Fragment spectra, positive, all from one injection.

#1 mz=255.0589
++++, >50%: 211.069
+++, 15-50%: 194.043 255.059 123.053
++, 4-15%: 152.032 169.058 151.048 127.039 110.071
C8H12N2NaO6+; most likely C8H12N2O6 as [M+Na]+. No structure assigned. Likely class: Carboxylic acids and derivatives. It comes off at 249 s.
Chance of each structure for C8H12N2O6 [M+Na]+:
- 5-amino-2-[(2-carboxyacetyl)amino]-5-oxopentanoic acid, NC(=O)CCC(NC(=O)CC(=O)O)C(=O)O (in silico), p=0.21
- not listed, p=0.79
Annotated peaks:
- 255.059: C8H12N2NaO6+ precursor
- 211.069: C7H12N2NaO4+ loss of CO2
- 194.043: C7H9NNaO4+ loss of CH3NO2
- 169.058: C5H10N2NaO3+ loss of C3H2O3
- 152.032: C5H7NNaO3+
- 151.048: C5H8N2NaO2+
- 127.039: C6H7O3+
- 123.053: C4H8N2NaO+

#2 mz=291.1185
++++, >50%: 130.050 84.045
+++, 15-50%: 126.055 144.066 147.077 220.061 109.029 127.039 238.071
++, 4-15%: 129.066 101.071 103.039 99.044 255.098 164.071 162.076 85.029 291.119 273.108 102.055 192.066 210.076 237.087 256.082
C11H19N2O7+; most likely C11H18N2O7 as [M+H]+. No structure assigned. Likely class: Carboxylic acids and derivatives. It comes off at 252 s.
Chance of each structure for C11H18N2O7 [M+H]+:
- CC(O)(CC(=O)O)CC(=O)NC(CCC(N)=O)C(=O)O (in silico), p=0.12
- not listed, p=0.88
Annotated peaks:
- 291.119: C11H19N2O7+ precursor
- 273.108: C11H17N2O6+ loss of H2O
- 256.082: C11H14NO6+ loss of H2O + NH3
- 255.098: C11H15N2O5+ loss of 2 H2O
- 238.071: C11H12NO5+ loss of 2 H2O + NH3
- 237.087: C11H13N2O4+ loss of 3 H2O
- 220.061: C11H10NO4+ loss of H9NO3
- 210.076: C10H12NO4+ loss of CH7NO3
- 192.066: C10H10NO3+ loss of CH9NO4
- 164.071: C9H10NO2+
- 162.076: C6H12NO4+
- 147.077: C5H11N2O3+
- 144.066: C6H10NO3+
- 130.050: C5H8NO3+
- 129.066: C5H9N2O2+
- 127.039: C6H7O3+
- 126.055: C6H8NO2+
- 109.029: C6H5O2+
- 103.039: C4H7O3+
- 102.055: C4H8NO2+
- 101.071: C4H9N2O+
- 99.044: C5H7O2+
- 85.029: C4H5O2+
- 84.045: C4H6NO+

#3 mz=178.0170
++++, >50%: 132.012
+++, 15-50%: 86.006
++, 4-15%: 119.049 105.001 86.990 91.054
The ion is C5H8NO4S+. Likely class: Carboxylic acids and derivatives. It comes off at 253 s.
Annotated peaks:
- 132.012: C4H6NO2S+ loss of CH2O2
- 105.001: C3H5O2S+ loss of C2H3NO2
- 86.990: C3H3OS+ loss of C2H5NO3
- 86.006: C3H4NS+ loss of C2H4O4

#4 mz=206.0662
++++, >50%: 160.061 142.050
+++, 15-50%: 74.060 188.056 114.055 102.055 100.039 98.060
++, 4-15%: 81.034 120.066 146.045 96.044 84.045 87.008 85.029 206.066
C7H12NO6+; most likely C7H11NO6 as [M+H]+. No structure assigned. It comes off at 253 s.
Chance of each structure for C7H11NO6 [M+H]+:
- CC(O)C(NC(=O)CC(=O)O)C(=O)O (in silico), p=0.19
- 2-amino-4-(2-carboxyacetyl)oxybutanoic acid, NC(CCOC(=O)CC(=O)O)C(=O)O, p=0.06
- not listed, p=0.75
Annotated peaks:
- 206.066: C7H12NO6+ precursor
- 188.056: C7H10NO5+ loss of H2O
- 160.061: C6H10NO4+ loss of CH2O2
- 146.045: C5H8NO4+ loss of C2H4O2
- 142.050: C6H8NO3+ loss of CH2O2 + H2O
- 120.066: C4H10NO3+ loss of C3H2O3
- 114.055: C5H8NO2+ loss of C2H4O4
- 102.055: C4H8NO2+
- 100.039: C4H6NO2+
- 98.060: C5H8NO+
- 96.044: C5H6NO+
- 87.008: C3H3O3+
- 85.029: C4H5O2+
- 84.045: C4H6NO+
- 81.034: C5H5O+
- 74.060: C3H8NO+

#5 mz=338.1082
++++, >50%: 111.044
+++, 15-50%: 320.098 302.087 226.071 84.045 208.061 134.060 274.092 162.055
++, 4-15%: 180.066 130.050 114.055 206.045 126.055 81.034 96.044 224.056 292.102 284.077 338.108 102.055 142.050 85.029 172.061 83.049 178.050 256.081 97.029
The ion is C12H20NO10+. Likely class: Carboxylic acids and derivatives. It comes off at 254 s.
Annotated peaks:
- 338.108: C12H20NO10+ precursor
- 320.098: C12H18NO9+ loss of H2O
- 302.087: C12H16NO8+ loss of 2 H2O
- 292.102: C11H18NO8+ loss of CH2O2
- 284.077: C12H14NO7+ loss of 3 H2O
- 274.092: C11H16NO7+ loss of CH2O2 + H2O
- 256.081: C11H14NO6+ loss of CH6O4
- 226.071: C10H12NO5+
- 224.056: C10H10NO5+
- 208.061: C10H10NO4+
- 206.045: C10H8NO4+
- 180.066: C9H10NO3+
- 178.050: C9H8NO3+
- 172.061: C7H10NO4+
- 162.055: C9H8NO2+
- 142.050: C6H8NO3+
- 134.060: C8H8NO+
- 130.050: C5H8NO3+
- 126.055: C6H8NO2+
- 114.055: C5H8NO2+
- 111.044: C6H7O2+
- 102.055: C4H8NO2+
- 97.029: C5H5O2+
- 96.044: C5H6NO+
- 85.029: C4H5O2+
- 84.045: C4H6NO+
- 83.049: C5H7O+
- 81.034: C5H5O+

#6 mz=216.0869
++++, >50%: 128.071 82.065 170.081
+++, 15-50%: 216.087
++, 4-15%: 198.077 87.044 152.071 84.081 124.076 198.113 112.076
C9H14NO5+; most likely C9H13NO5 as [M+H]+. No structure assigned. Likely class: Carboxylic acids and derivatives. It comes off at 261 s.
Chance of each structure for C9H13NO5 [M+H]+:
- O=C(O)C(=O)CC1CCCC(C(=O)O)N1 (in silico), p=0.14
- CC(=O)N1C(C(=O)O)CCCC1C(=O)O (in silico), p=0.06
- 1-acetylpiperidine-2,3-dicarboxylic acid, CC(=O)N1CCCC(C(=O)O)C1C(=O)O, p=0.05
- not listed, p=0.75
Annotated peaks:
- 216.087: C9H14NO5+ precursor
- 198.077: C9H12NO4+ loss of H2O
- 170.081: C8H12NO3+ loss of CH2O2
- 152.071: C8H10NO2+ loss of CH2O2 + H2O
- 128.071: C6H10NO2+ loss of C3H4O3
- 124.076: C7H10NO+ loss of C2H4O4
- 112.076: C6H10NO+
- 87.044: C4H7O2+
- 84.081: C5H10N+
- 82.065: C5H8N+

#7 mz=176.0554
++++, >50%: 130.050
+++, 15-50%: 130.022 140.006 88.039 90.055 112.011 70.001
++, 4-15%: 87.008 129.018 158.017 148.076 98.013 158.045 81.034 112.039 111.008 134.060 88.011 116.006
C6H10NO5+; most likely C6H9NO5 as [M+H]+. No structure assigned. Likely class: Carboxylic acids and derivatives. It comes off at 276 s.
Chance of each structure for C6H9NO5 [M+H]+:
- Alanine, N-(carboxyacetyl)-, CC(NC(=O)CC(=O)O)C(=O)O, p=0.44
- 3-hydroxy-2-(2-oxopropanoylamino)propanoic acid, CC(=O)C(=O)NC(CO)C(=O)O, p=0.04
- not listed, p=0.52
Annotated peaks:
- 158.045: C6H8NO4+ loss of H2O
- 130.050: C5H8NO3+ loss of CH2O2
- 129.018: C5H5O4+ loss of CH5NO
- 112.039: C5H6NO2+ loss of CH2O2 + H2O
- 111.008: C5H3O3+ loss of CH7NO2
- 90.055: C3H8NO2+ loss of C3H2O3
- 88.039: C3H6NO2+ loss of C3H4O3
- 87.008: C3H3O3+ loss of C3H7NO2
- 81.034: C5H5O+ loss of CH5NO4

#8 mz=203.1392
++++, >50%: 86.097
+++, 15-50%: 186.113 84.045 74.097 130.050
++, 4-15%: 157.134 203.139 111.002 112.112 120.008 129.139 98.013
C9H19N2O3+; most likely C9H18N2O3 as [M+H]+. No structure assigned. Likely class: Carboxylic acids and derivatives. It comes off at 280 s.
Chance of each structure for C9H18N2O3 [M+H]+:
- 2-amino-5-(butylamino)-5-oxopentanoic acid, CCCCNC(=O)CCC(N)C(=O)O, p=0.05
- 2-amino-5-(2-methylpropylamino)-5-oxopentanoic acid, CC(C)CNC(=O)CCC(N)C(=O)O (in silico), p=0.05
- not listed, p=0.90
Annotated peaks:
- 203.139: C9H19N2O3+ precursor
- 186.113: C9H16NO3+ loss of NH3
- 157.134: C8H17N2O+ loss of CH2O2
- 130.050: C5H8NO3+ loss of C4H11N
- 129.139: C7H17N2+ loss of C2H2O3
- 112.112: C7H14N+ loss of C2H5NO3
- 86.097: C5H12N+
- 84.045: C4H6NO+
- 74.097: C4H12N+

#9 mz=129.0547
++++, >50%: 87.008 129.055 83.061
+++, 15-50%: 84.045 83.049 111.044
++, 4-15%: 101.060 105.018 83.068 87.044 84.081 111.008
The ion is C6H9O3+. It comes off at 282 s.
Chance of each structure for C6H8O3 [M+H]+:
- 6-methyloxane-2,4-dione, CC1CC(=O)CC(=O)O1, p=0.09
- 2-ethyl-3-hydroxy-2H-furan-5-one, CCC1OC(=O)C=C1O, p=0.05
- not listed, p=0.86
Annotated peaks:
- 129.055: C6H9O3+ precursor
- 111.044: C6H7O2+ loss of H2O
- 101.060: C5H9O2+ loss of CO
- 87.044: C4H7O2+ loss of C2H2O
- 87.008: C3H3O3+ loss of C3H6
- 83.049: C5H7O+ loss of CH2O2

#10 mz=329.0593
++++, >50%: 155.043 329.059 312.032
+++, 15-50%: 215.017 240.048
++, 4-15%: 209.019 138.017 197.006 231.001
C10H14N2NaO9+; most likely C10H14N2O9 as [M+Na]+. No structure assigned. Likely class: Carboxylic acids and derivatives. It comes off at 320 s.
Annotated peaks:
- 329.059: C10H14N2NaO9+ precursor
- 312.032: C10H11NNaO9+ loss of NH3
- 240.048: C8H11NNaO6+ loss of C2H3NO3
- 215.017: C6H8NaO7+
- 209.019: C8H5N2O5+
- 197.006: C6H6NaO6+
- 155.043: C4H8N2NaO3+
- 138.017: C4H5NNaO3+

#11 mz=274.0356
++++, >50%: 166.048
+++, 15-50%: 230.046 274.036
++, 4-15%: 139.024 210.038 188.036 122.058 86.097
C8H13NNaO6S+; most likely C8H13NO6S as [M+Na]+. No structure assigned. Likely class: Carboxylic acids and derivatives. It comes off at 321 s.
Chance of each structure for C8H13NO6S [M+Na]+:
- CS(=O)CCC(NC(=O)CC(=O)O)C(=O)O (in silico), p=0.17
- not listed, p=0.83
Annotated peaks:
- 274.036: C8H13NNaO6S+ precursor
- 230.046: C7H13NNaO4S+ loss of CO2
- 210.038: C7H9NNaO5+ loss of CH4OS
- 188.036: C5H11NNaO3S+ loss of C3H2O3
- 166.048: C6H9NNaO3+
- 139.024: C3H7O6+
- 122.058: C5H9NNaO+
- 86.097: C5H12N+

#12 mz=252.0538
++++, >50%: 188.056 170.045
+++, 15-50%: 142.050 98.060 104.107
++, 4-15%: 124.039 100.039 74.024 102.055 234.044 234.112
C8H14NO6S+; most likely C8H13NO6S as [M+H]+. No structure assigned. Likely class: Carboxylic acids and derivatives. It comes off at 322 s.
Chance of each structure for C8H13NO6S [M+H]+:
- CS(=O)CCC(NC(=O)CC(=O)O)C(=O)O (in silico), p=0.22
- not listed, p=0.78
Annotated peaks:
- 234.044: C8H12NO5S+ loss of H2O
- 188.056: C7H10NO5+ loss of CH4OS
- 170.045: C7H8NO4+ loss of CH6O2S
- 142.050: C6H8NO3+
- 124.039: C6H6NO2+
- 104.107: C5H14NO+
- 102.055: C4H8NO2+
- 100.039: C4H6NO2+
- 98.060: C5H8NO+
- 74.024: C2H4NO2+

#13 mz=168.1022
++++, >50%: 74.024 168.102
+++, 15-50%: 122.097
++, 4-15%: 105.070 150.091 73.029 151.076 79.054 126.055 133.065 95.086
C9H14NO2+; most likely C9H13NO2 as [M+H]+. No structure assigned. Likely class: Carboxylic acids and derivatives. It comes off at 334 s.
Chance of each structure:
- 2,5-Dihydrophenylalanine, NC(CC1=CCC=CC1)C(=O)O as [M+H]+, p=0.47
- 2-amino-4-ethenylhepta-4,6-dienoic acid, C=CC=C(C=C)CC(N)C(=O)O as [M+H]+, p=0.09
- tetrahydrotyrosine, NC(CC1C=CC(O)CC1)C(=O)O as [M+H-H2O]+, p=0.05
- not listed, p=0.39
Annotated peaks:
- 168.102: C9H14NO2+ precursor
- 151.076: C9H11O2+ loss of NH3
- 150.091: C9H12NO+ loss of H2O
- 133.065: C9H9O+ loss of H2O + NH3
- 126.055: C6H8NO2+ loss of C3H6
- 122.097: C8H12N+ loss of CH2O2
- 105.070: C8H9+ loss of CH5NO2
- 95.086: C7H11+ loss of C2H3NO2
- 79.054: C6H7+ loss of C3H7NO2
- 74.024: C2H4NO2+ loss of C7H10
- 73.029: C3H5O2+ loss of C6H9N

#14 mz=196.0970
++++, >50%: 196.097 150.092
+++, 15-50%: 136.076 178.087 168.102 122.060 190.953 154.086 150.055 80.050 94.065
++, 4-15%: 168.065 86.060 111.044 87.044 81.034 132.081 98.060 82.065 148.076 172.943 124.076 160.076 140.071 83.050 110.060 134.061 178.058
The ion is C10H14NO3+. It comes off at 344 s.
Chance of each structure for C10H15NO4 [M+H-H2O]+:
- 4-[[5-(hydroxymethyl)furan-2-yl]methylamino]butanoic acid, O=C(O)CCCNCc1ccc(CO)o1, p=0.12
- not listed, p=0.88
Annotated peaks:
- 196.097: C10H14NO3+ precursor
- 178.087: C10H12NO2+ loss of H2O
- 168.102: C9H14NO2+ loss of CO
- 168.065: C8H10NO3+ loss of C2H4
- 160.076: C10H10NO+ loss of 2 H2O
- 154.086: C8H12NO2+ loss of C2H2O
- 150.092: C9H12NO+ loss of CH2O2
- 150.055: C8H8NO2+ loss of C2H6O
- 148.076: C9H10NO+ loss of CH4O2
- 140.071: C7H10NO2+ loss of C3H4O
- 136.076: C8H10NO+ loss of C2H4O2
- 134.061: C8H8NO+ loss of C2H6O2
- 132.081: C9H10N+ loss of CH2O2 + H2O
- 124.076: C7H10NO+ loss of C3H4O2
- 122.060: C7H8NO+ loss of C3H6O2
- 111.044: C6H7O2+ loss of C4H7NO
- 110.060: C6H8NO+ loss of C4H6O2
- 98.060: C5H8NO+ loss of C5H6O2
- 94.065: C6H8N+
- 87.044: C4H7O2+
- 86.060: C4H8NO+
- 83.050: C5H7O+
- 82.065: C5H8N+
- 81.034: C5H5O+
- 80.050: C5H6N+

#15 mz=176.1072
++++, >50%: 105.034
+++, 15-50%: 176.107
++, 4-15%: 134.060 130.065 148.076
The ion is C11H14NO+. It comes off at 347 s.
Annotated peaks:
- 176.107: C11H14NO+ precursor
- 148.076: C9H10NO+ loss of C2H4
- 134.060: C8H8NO+ loss of C3H6
- 130.065: C9H8N+ loss of C2H6O
- 105.034: C7H5O+ loss of C4H9N

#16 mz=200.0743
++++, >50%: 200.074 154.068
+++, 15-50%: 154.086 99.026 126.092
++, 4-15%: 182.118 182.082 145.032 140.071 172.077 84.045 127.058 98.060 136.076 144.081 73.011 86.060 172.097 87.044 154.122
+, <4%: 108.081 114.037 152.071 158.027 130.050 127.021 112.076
The ion is C9H14NO2S+. It comes off at 360 s.
Annotated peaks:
- 200.074: C9H14NO2S+ precursor
- 158.027: C6H8NO2S+ loss of C3H6
- 154.086: C8H12NO2+ loss of CH2S
- 154.068: C8H12NS+ loss of CH2O2
- 152.071: C8H10NO2+ loss of CH4S
- 145.032: C6H9O2S+ loss of C3H5N
- 140.071: C7H10NO2+ loss of C2H4S
- 136.076: C8H10NO+ loss of CH4OS
- 127.058: C7H11S+ loss of C2H3NO2
- 127.021: C6H7OS+ loss of C3H7NO
- 126.092: C7H12NO+ loss of C2H2OS
- 114.037: C5H8NS+ loss of C4H6O2
- 112.076: C6H10NO+ loss of C3H4OS
- 108.081: C7H10N+ loss of C2H4O2S
- 99.026: C5H7S+
- 98.060: C5H8NO+
- 87.044: C4H7O2+
- 86.060: C4H8NO+
- 84.045: C4H6NO+
- 73.011: C3H5S+

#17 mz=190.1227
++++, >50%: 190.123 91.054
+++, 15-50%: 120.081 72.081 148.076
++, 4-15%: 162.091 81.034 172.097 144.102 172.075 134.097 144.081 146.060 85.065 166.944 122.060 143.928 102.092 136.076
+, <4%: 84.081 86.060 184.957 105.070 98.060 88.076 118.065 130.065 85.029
The ion is C12H16NO+. Likely class: Benzene and substituted derivatives. It comes off at 376 s.
Annotated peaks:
- 190.123: C12H16NO+ precursor
- 162.091: C10H12NO+ loss of C2H4
- 148.076: C9H10NO+ loss of C3H6
- 146.060: C9H8NO+ loss of C3H8
- 144.081: C10H10N+ loss of C2H6O
- 136.076: C8H10NO+ loss of C4H6
- 134.097: C9H12N+ loss of C3H4O
- 130.065: C9H8N+ loss of C3H8O
- 122.060: C7H8NO+ loss of C5H8
- 120.081: C8H10N+ loss of C4H6O
- 118.065: C8H8N+ loss of C4H8O
- 105.070: C8H9+ loss of C4H7NO
- 102.092: C5H12NO+ loss of C7H4
- 98.060: C5H8NO+ loss of C7H8
- 91.054: C7H7+ loss of C5H9NO
- 88.076: C4H10NO+
- 86.060: C4H8NO+
- 85.065: C5H9O+
- 84.081: C5H10N+
- 81.034: C5H5O+
- 72.081: C4H10N+

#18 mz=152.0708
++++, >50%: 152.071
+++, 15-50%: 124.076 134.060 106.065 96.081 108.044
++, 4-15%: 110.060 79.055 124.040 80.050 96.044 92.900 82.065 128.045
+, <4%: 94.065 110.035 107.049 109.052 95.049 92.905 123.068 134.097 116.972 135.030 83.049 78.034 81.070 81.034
The ion is C8H10NO2+. It comes off at 382 s.
Annotated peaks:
- 152.071: C8H10NO2+ precursor
- 134.060: C8H8NO+ loss of H2O
- 124.076: C7H10NO+ loss of CO
- 124.040: C6H6NO2+ loss of C2H4
- 110.060: C6H8NO+ loss of C2H2O
- 109.052: C6H7NO+•
- 108.044: C6H6NO+ loss of C2H4O
- 107.049: C7H7O+ loss of CH3NO
- 106.065: C7H8N+ loss of CH2O2
- 96.081: C6H10N+ loss of C2O2
- 96.044: C5H6NO+ loss of C3H4O
- 95.049: C6H7O+ loss of C2H3NO
- 94.065: C6H8N+ loss of C2H2O2
- 83.049: C5H7O+ loss of C3H3NO
- 82.065: C5H8N+ loss of C3H2O2
- 81.070: C6H9+ loss of C2HNO2
- 81.034: C5H5O+ loss of C3H5NO
- 80.050: C5H6N+ loss of C3H4O2
- 79.055: C6H7+ loss of C2H3NO2
- 78.034: C5H4N+ loss of C3H6O2

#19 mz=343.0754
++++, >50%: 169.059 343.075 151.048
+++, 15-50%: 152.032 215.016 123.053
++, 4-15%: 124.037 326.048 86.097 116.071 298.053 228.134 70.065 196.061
C11H16N2NaO9+; most likely C11H16N2O9 as [M+Na]+. No structure assigned. It comes off at 403 s.
Annotated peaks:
- 343.075: C11H16N2NaO9+ precursor
- 326.048: C11H13NNaO9+ loss of NH3
- 298.053: C10H13NNaO8+ loss of CH3NO
- 215.016: C6H8NaO7+
- 196.061: C9H10NO4+
- 169.059: C5H10N2NaO3+
- 152.032: C5H7NNaO3+
- 151.048: C5H8N2NaO2+
- 124.037: C4H7NNaO2+
- 123.053: C4H8N2NaO+
- 116.071: C5H10NO2+
- 86.097: C5H12N+
- 70.065: C4H8N+

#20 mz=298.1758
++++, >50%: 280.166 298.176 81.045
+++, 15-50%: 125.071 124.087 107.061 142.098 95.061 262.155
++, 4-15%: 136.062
C14H24N3O4+; most likely C14H23N3O4 as [M+H]+. No structure assigned. It comes off at 426 s.
Chance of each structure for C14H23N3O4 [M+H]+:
- O=C(O)CCCCCCC(=O)NC(CO)Cc1cnc[nH]1 (in silico), p=0.17
- not listed, p=0.83
Annotated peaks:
- 298.176: C14H24N3O4+ precursor
- 280.166: C14H22N3O3+ loss of H2O
- 262.155: C14H20N3O2+ loss of 2 H2O
- 142.098: C6H12N3O+
- 125.071: C6H9N2O+
- 124.087: C6H10N3+
- 107.061: C6H7N2+
- 95.061: C5H7N2+
- 81.045: C4H5N2+

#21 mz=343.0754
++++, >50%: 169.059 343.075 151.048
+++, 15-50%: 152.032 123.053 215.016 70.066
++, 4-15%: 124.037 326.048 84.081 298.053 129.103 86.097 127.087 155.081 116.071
C11H16N2NaO9+; most likely C11H16N2O9 as [M+Na]+. No structure assigned. It comes off at 431 s.
Annotated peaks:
- 343.075: C11H16N2NaO9+ precursor
- 326.048: C11H13NNaO9+ loss of NH3
- 298.053: C10H13NNaO8+ loss of CH3NO
- 215.016: C6H8NaO7+
- 169.059: C5H10N2NaO3+
- 155.081: C7H11N2O2+
- 152.032: C5H7NNaO3+
- 151.048: C5H8N2NaO2+
- 129.103: C6H13N2O+
- 127.087: C6H11N2O+
- 124.037: C4H7NNaO2+
- 123.053: C4H8N2NaO+
- 116.071: C5H10NO2+
- 86.097: C5H12N+
- 84.081: C5H10N+
- 70.066: C4H8N+

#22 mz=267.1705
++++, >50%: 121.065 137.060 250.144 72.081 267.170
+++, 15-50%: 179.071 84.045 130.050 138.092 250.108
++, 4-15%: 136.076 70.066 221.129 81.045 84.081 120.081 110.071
The ion is C14H23N2O3+. Likely class: Phenols. It comes off at 431 s.
Annotated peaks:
- 267.170: C14H23N2O3+ precursor
- 250.144: C14H20NO3+ loss of NH3
- 221.129: C12H17N2O2+ loss of C2H6O
- 179.071: C10H11O3+ loss of C4H12N2
- 138.092: C8H12NO+
- 137.060: C8H9O2+
- 136.076: C8H10NO+
- 130.050: C5H8NO3+
- 121.065: C8H9O+
- 120.081: C8H10N+
- 84.081: C5H10N+
- 84.045: C4H6NO+
- 81.045: C4H5N2+
- 72.081: C4H10N+
- 70.066: C4H8N+

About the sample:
Source: Solanum lycopersicum
Mass spectrometer: Q Exactive
Run details: material: Skin; extract: methanol-water (1:1); method: Scherzo column, positive ESI, Q Exactive
Title: Tomato Endophyte Positive Mode
Repository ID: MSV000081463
